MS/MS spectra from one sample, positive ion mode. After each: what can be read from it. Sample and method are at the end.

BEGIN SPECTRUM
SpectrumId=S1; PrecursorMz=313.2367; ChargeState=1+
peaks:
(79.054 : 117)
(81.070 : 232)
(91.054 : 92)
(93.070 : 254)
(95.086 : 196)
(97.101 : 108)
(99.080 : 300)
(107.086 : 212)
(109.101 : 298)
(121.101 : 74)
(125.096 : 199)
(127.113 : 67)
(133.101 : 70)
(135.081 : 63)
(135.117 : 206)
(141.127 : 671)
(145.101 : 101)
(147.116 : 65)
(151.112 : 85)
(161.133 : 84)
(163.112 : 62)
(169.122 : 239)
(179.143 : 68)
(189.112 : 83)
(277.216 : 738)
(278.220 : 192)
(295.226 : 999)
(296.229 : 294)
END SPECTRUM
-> The ion is C18H33O4+. Confidence 1.00. Elutes at 32 s.
Peaks:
- m/z 79.054 C6H7+
- m/z 81.070 C6H9+
- m/z 91.054 C7H7+
- m/z 93.070 C7H9+
- m/z 95.086 C7H11+
- m/z 97.101 C7H13+
- m/z 99.080 C6H11O+
- m/z 107.086 C8H11+
- m/z 109.101 C8H13+
- m/z 121.101 C9H13+
- m/z 125.096 C8H13O+
- m/z 127.113 C8H15O+
- m/z 133.101 C10H13+
- m/z 135.081 C9H11O+
- m/z 135.117 C10H15+
- m/z 141.127 C9H17O+
- m/z 145.101 C11H13+
- m/z 147.116 C11H15+
- m/z 151.112 C10H15O+
- m/z 161.133 C12H17+
- m/z 163.112 C11H15O+
- m/z 169.122 C10H17O2+
- m/z 179.143 C12H19O+
- m/z 189.112 C9H17O4+
- m/z 277.216 C18H29O2+ (loss of 2 H2O)
- m/z 295.226 C18H31O3+ (loss of H2O)

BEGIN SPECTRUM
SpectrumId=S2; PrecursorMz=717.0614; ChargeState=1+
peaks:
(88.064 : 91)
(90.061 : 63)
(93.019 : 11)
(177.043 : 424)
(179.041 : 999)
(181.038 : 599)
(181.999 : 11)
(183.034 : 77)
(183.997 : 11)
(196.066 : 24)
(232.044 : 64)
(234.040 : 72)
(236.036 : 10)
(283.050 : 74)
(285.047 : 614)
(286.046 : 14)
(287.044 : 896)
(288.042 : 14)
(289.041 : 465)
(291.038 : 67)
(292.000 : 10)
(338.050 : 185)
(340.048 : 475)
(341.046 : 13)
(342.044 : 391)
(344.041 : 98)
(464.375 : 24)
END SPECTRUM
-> Unknown. Elutes at 35 s.

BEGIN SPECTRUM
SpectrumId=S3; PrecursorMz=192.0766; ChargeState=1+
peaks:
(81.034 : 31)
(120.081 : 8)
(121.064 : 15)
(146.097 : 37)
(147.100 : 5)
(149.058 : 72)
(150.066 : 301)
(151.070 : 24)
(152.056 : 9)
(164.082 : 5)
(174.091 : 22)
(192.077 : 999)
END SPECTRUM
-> Likely formula C9H9N3O2 ([M+H]+, ion C9H10N3O2+). Confidence 0.88. Elutes at 39 s.
Peaks:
- m/z 81.034 C5H5O+
- m/z 121.064 C8H9O+ (loss of CHN3O)
- m/z 149.058 C7H7N3O+•
- m/z 150.066 C7H8N3O+ (loss of C2H2O)
- m/z 192.077 precursor
Chance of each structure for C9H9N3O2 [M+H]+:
- CC(=O)Cc1cnc2cc[nH]c(=O)n12 (in silico) (14%)
- N-(2-oxo-1,3-dihydrobenzimidazol-5-yl)acetamide, CC(=O)Nc1ccc2[nH]c(=O)[nH]c2c1 (3%)
- other (83%)

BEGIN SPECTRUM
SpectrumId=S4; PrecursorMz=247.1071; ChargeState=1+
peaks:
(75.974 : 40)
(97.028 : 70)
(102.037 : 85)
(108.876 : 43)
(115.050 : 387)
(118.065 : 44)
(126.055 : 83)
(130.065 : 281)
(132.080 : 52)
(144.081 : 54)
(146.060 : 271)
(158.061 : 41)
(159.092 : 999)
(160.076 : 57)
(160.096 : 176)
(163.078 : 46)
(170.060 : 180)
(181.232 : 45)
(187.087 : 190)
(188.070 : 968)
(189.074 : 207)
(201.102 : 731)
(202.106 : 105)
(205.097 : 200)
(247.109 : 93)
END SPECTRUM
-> [M+H]+ of C13H14N2O3. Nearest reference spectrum N-Acetyltryptophan, CC(=O)NC(Cc1c[nH]c2ccccc12)C(=O)O; the fit is partial, so an isomer is as likely. Belongs to Organic acids and derivatives > Carboxylic acids and derivatives. Elutes at 44 s.
Peaks:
- m/z 118.065 C8H8N+
- m/z 130.065 C9H8N+
- m/z 132.080 C9H10N+
- m/z 144.081 C10H10N+
- m/z 146.060 C9H8NO+
- m/z 159.092 C10H11N2+ (loss of C3H4O3)
- m/z 160.076 C10H10NO+ (loss of C3H5NO2)
- m/z 170.060 C11H8NO+ (loss of C2H7NO2)
- m/z 187.087 C11H11N2O+ (loss of C2H4O2)
- m/z 188.070 C11H10NO2+ (loss of C2H5NO)
- m/z 201.102 C12H13N2O+ (loss of CH2O2)
- m/z 205.097 C11H13N2O2+ (loss of C2H2O)
- m/z 247.109 precursor

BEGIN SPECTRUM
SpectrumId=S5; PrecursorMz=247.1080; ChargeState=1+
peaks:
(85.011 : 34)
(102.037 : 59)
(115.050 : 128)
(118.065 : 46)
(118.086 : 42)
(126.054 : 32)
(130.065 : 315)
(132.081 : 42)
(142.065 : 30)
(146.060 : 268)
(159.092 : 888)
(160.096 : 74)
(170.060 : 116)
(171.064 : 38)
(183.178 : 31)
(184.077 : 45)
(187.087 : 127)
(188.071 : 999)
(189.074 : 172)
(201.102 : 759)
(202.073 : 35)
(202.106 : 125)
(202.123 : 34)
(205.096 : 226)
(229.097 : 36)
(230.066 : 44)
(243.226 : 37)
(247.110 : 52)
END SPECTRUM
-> [M+H]+, C13H14N2O3, CC(=O)NC(Cc1c[nH]c2ccccc12)C(=O)O, N-Acetyltryptophan [level 2]. Class: Carboxylic acids and derivatives. Elutes at 70 s.
Peaks:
- m/z 118.065 C8H8N+ (piece *c1c[nH]c2ccccc12)
- m/z 130.065 C9H8N+ indolylmethyl (quinolinium)
- m/z 132.081 C9H10N+ (piece *Cc1c[nH]c2ccccc12)
- m/z 142.065 C10H8N+
- m/z 146.060 C9H8NO+
- m/z 159.092 C10H11N2+ tryptophan immonium
- m/z 170.060 C11H8NO+ (loss of C2H7NO2)
- m/z 187.087 C11H11N2O+ (loss of C2H4O2)
- m/z 188.071 C11H10NO2+ (piece *C(Cc1c[nH]c2ccccc12)C(=O)O)
- m/z 201.102 C12H13N2O+ (loss of CH2O2)
- m/z 205.096 C11H13N2O2+ (loss of C2H2O)
- m/z 229.097 C13H13N2O2+ (loss of H2O)
- m/z 247.110 precursor

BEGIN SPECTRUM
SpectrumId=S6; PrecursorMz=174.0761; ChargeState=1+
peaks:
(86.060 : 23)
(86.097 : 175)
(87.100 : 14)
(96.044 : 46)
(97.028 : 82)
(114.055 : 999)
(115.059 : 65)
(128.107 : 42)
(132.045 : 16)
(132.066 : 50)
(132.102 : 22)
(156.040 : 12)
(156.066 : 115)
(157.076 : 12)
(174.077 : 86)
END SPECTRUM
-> The ion is C7H12NO4+. Confidence 1.00. Elutes at 72 s.
Peaks:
- m/z 86.097 C5H12N+ (loss of C2O4)
- m/z 96.044 C5H6NO+ (loss of C2H6O3)
- m/z 97.028 C5H5O2+ (loss of C2H7NO2)
- m/z 114.055 C5H8NO2+ (loss of C2H4O2)
- m/z 132.066 C5H10NO3+ (loss of C2H2O)
- m/z 156.066 C7H10NO3+ (loss of H2O)
- m/z 174.077 precursor

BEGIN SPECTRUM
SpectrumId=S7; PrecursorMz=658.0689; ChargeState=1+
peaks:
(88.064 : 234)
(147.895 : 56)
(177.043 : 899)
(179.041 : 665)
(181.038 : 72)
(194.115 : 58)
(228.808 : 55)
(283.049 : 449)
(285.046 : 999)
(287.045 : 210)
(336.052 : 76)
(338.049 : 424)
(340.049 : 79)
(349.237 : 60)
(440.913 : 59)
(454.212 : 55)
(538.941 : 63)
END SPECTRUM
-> Unknown. Elutes at 116 s.

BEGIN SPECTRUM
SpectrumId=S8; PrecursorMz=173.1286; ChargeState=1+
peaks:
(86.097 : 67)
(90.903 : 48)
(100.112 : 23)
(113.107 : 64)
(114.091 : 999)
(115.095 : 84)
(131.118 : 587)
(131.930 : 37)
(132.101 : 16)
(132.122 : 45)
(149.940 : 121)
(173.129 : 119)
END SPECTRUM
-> Level 2: N-(4-acetamidobutyl)acetamide | C8H16N2O2 | [M+H]+ | CC(=O)NCCCCNC(C)=O. Compound class: Carboxylic acids and derivatives. Elutes at 158 s.
Peaks:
- m/z 86.097 C5H12N+ (loss of C3H5NO2)
- m/z 113.107 C6H13N2+ (loss of C2H4O2)
- m/z 114.091 C6H12NO+ (piece *CCCCNC(C)=O)
- m/z 131.118 C6H15N2O+ (loss of C2H2O)
- m/z 132.101 C6H14NO2+ (loss of C2H3N)
- m/z 173.129 precursor

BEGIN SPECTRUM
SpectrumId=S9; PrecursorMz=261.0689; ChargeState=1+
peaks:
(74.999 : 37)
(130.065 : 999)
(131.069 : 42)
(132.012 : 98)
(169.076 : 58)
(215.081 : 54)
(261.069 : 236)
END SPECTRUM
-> The ion is best explained as C13H13N2O2S+. Elutes at 180 s.
Peaks:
- m/z 130.065 C9H8N+
- m/z 132.012 C4H6NO2S+
- m/z 169.076 C11H9N2+ (loss of C2H4O2S)
- m/z 215.081 C12H11N2O2+ (loss of CH2S)
- m/z 261.069 precursor

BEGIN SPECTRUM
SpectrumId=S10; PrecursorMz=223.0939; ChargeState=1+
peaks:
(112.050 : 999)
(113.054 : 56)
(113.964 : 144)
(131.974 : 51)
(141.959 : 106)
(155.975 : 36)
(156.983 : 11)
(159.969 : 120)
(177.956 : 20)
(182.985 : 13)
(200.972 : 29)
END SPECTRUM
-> The ion is C8H11N6O2+. Likely class: Diazines. Confidence 0.97. Elutes at 201 s.
Peaks:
- m/z 112.050 C4H6N3O+

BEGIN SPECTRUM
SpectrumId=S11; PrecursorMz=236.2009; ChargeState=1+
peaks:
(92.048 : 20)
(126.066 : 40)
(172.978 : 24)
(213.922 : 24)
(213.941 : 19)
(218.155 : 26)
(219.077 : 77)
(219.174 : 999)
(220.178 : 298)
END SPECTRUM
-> The ion is C15H26NO+. Confidence 1.00. Elutes at 202 s.
Peaks:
- m/z 219.174 C15H23O+ (loss of NH3)

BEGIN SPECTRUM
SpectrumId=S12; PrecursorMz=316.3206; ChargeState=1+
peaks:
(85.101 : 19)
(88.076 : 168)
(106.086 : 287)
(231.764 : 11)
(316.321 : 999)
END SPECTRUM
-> The ion is C19H42NO2+. Confidence 1.00. Elutes at 202 s.
Peaks:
- m/z 85.101 C6H13+
- m/z 316.321 precursor

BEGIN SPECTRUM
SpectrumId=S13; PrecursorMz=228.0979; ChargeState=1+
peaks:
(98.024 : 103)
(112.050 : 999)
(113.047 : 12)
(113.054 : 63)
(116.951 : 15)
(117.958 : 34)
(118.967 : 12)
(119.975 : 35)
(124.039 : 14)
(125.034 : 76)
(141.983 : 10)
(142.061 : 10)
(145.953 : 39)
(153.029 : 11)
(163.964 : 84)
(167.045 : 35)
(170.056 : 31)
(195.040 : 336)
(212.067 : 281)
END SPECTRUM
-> Likely formula C9H13N3O4 ([M+H]+, ion C9H14N3O4+). Confidence 1.00. Elutes at 205 s.
Peaks:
- m/z 98.024 C4H4NO2+
- m/z 112.050 C4H6N3O+
- m/z 125.034 C5H5N2O2+
- m/z 212.067 C8H10N3O4+ (loss of CH4)
Chance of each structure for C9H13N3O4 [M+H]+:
- Deoxycytidine, N=c1ccn(C2CC(O)C(CO)O2)c(O)n1 (49%)
- CC1OC(n2ccc(N)nc2=O)C(O)C1O (6%)
- Pentopyranine-C, N=c1ccn(C2OCC(O)CC2O)c(O)n1 (4%)
- other (41%)

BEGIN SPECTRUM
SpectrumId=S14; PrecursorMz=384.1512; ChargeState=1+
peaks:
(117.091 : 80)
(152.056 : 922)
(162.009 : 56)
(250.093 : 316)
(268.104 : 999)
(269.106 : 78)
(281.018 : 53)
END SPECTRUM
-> Likely formula C15H21N5O7 ([M+H]+, ion C15H22N5O7+). Confidence 0.96. Elutes at 209 s.
Peaks:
- m/z 117.091 C6H13O2+
- m/z 152.056 C5H6N5O+
- m/z 250.093 C10H12N5O3+
- m/z 268.104 C10H14N5O4+

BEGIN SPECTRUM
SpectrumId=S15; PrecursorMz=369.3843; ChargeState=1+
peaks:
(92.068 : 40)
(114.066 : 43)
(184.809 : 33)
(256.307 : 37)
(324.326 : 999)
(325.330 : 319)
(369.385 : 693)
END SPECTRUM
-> Likely formula C23H48N2O ([M+H]+, ion C23H49N2O+). Confidence 0.95. Elutes at 218 s.
Peaks:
- m/z 324.326 C21H42NO+ (loss of C2H7N)
- m/z 369.385 precursor
Chance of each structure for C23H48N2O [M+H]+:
- Stearamidopropyl dimethylamine, CCCCCCCCCCCCCCCCCC(=O)NCCCN(C)C (46%)
- N-[3-(dimethylamino)propyl]-16-methylheptadecanamide, CC(C)CCCCCCCCCCCCCCC(=O)NCCCN(C)C (10%)
- N-[1-(dimethylamino)propan-2-yl]octadecanamide, CCCCCCCCCCCCCCCCCC(=O)NC(C)CN(C)C (5%)
- other (39%)

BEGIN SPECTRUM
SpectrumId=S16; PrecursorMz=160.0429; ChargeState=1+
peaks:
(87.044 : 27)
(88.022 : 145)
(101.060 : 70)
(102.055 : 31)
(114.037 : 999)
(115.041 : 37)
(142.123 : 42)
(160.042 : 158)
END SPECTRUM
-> The ion is C6H10NO2S+. Confidence 1.00. Elutes at 236 s.
Peaks:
- m/z 88.022 C3H6NS+ (loss of C3H4O2)
- m/z 101.060 C5H9O2+ (loss of CHNS)
- m/z 114.037 C5H8NS+ (loss of CH2O2)
- m/z 160.042 precursor

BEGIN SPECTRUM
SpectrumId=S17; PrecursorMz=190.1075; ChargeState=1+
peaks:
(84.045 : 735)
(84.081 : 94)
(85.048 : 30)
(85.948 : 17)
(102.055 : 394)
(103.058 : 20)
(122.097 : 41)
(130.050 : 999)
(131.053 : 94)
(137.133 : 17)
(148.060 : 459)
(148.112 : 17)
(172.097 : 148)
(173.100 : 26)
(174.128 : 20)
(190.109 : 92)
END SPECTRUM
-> The ion is C8H16NO4+. Likely class: Carboxylic acids and derivatives. Confidence 1.00. Elutes at 240 s.
Peaks:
- m/z 84.045 C4H6NO+
- m/z 84.081 C5H10N+
- m/z 102.055 C4H8NO2+ (loss of C4H8O2)
- m/z 130.050 C5H8NO3+ (loss of C3H8O)
- m/z 148.060 C5H10NO4+ (loss of C3H6)
- m/z 172.097 C8H14NO3+ (loss of H2O)
- m/z 190.109 precursor

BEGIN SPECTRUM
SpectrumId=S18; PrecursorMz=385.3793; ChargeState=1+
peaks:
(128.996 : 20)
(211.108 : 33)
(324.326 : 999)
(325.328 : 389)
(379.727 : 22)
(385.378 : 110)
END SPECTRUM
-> The ion is C23H49N2O2+. Confidence 0.93. Elutes at 241 s.
Peaks:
- m/z 324.326 C21H42NO+ (loss of C2H7NO)
- m/z 385.378 precursor
Chance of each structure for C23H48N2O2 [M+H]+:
- N,N-dimethyl-3-(octadecanoylamino)propan-1-amine oxide, CCCCCCCCCCCCCCCCCC(=O)NCCC[N+](C)(C)[O-] (13%)
- CC(C)CCCCCCCCCCCCCCC(=O)NCCC[N+](C)(C)[O-] (6%)
- N-[2-(2-hydroxyethylamino)ethyl]nonadecanamide, CCCCCCCCCCCCCCCCCCC(=O)NCCNCCO (6%)
- N-[3-(2-hydroxyethylamino)propyl]octadecanamide, CCCCCCCCCCCCCCCCCC(=O)NCCCNCCO (4%)
- other (71%)

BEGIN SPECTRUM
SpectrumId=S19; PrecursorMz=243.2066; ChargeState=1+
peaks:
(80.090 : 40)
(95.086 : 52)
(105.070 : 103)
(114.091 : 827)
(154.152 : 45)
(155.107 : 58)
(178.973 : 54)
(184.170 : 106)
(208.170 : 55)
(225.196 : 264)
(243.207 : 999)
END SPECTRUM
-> Likely formula C13H26N2O2 ([M+H]+, ion C13H27N2O2+). Confidence 0.84. Elutes at 247 s.
Peaks:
- m/z 95.086 C7H11+
- m/z 105.070 C8H9+
- m/z 114.091 C6H12NO+
- m/z 155.107 C9H15O2+ (loss of C4H12N2)
- m/z 184.170 C11H22NO+ (loss of C2H5NO)
- m/z 208.170 C13H22NO+ (loss of H2O + NH3)
- m/z 225.196 C13H25N2O+ (loss of H2O)
- m/z 243.207 precursor
Chance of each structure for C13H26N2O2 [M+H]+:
- 6-amino-N-(6-oxoheptyl)hexanamide, CC(=O)CCCCCNC(=O)CCCCCN (10%)
- CCCCCCC(=O)NCCCCNC(C)=O (in silico) (4%)
- other (86%)

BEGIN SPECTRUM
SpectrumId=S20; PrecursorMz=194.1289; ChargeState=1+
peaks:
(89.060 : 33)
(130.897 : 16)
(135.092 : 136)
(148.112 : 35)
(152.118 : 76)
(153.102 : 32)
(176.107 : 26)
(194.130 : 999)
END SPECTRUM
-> The ion is C10H16N3O+. Confidence 0.91. Elutes at 249 s.
Peaks:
- m/z 135.092 C8H11N2+ (loss of C2H5NO)
- m/z 152.118 C8H14N3+ (loss of C2H2O)
- m/z 153.102 C8H13N2O+ (loss of C2H3N)
- m/z 194.130 precursor

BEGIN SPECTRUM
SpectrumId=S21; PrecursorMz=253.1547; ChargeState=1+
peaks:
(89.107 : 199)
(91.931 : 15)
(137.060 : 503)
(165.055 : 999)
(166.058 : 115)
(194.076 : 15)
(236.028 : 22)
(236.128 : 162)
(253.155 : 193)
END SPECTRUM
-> Likely formula C13H20N2O3 ([M+H]+, ion C13H21N2O3+). Confidence 0.99. Elutes at 258 s.
Peaks:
- m/z 89.107 C4H13N2+
- m/z 137.060 C8H9O2+
- m/z 165.055 C9H9O3+ (loss of C4H12N2)
- m/z 236.128 C13H18NO3+ (loss of NH3)
- m/z 253.155 precursor

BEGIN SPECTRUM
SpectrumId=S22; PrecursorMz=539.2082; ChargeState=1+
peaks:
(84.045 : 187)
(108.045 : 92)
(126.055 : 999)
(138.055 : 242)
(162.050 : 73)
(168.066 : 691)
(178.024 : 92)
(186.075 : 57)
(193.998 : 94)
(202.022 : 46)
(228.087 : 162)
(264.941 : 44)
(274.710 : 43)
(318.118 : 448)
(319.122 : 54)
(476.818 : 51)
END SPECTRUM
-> Likely formula C21H34N2O14 ([M+H]+, ion C21H35N2O14+). Likely class: Organooxygen compounds. Confidence 0.98. Elutes at 284 s.
Peaks:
- m/z 84.045 C4H6NO+
- m/z 108.045 C6H6NO+
- m/z 126.055 C6H8NO2+
- m/z 138.055 C7H8NO2+
- m/z 168.066 C8H10NO3+
- m/z 228.087 C10H14NO5+
- m/z 318.118 C13H20NO8+
Chance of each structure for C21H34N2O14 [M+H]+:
- (DAG)(NAM)-None, CC(=O)NC1C(OC2C(CO)OC(O)C(NC(C)=O)C2OC(C)C(=O)O)OC(COC(C)=O)C(O)C1O (12%)
- CC(=O)NC1C(O)OC(CO)C(OC2OC(COC(C)=O)C(O)C(OC(C)C(=O)O)C2NC(C)=O)C1O (in silico) (8%)
- (NAG)(DAM)-None, CC(=O)NC1C(OC2C(COC(C)=O)OC(O)C(NC(C)=O)C2OC(C)C(=O)O)OC(CO)C(O)C1O (5%)
- other (75%)

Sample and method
Source: Homo sapiens
Acquired on: Q Exactive
Study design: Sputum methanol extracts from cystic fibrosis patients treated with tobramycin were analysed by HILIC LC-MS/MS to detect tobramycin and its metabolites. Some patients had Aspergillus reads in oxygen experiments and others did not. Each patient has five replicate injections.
Material: sputum
Treatment: tobramycin
Clinical group: cystic fibrosis
Extract: methanol, then water/methanol 4:1
Method: HILIC positive DDA Q Exactive
Aspergillus reads: absent
Title: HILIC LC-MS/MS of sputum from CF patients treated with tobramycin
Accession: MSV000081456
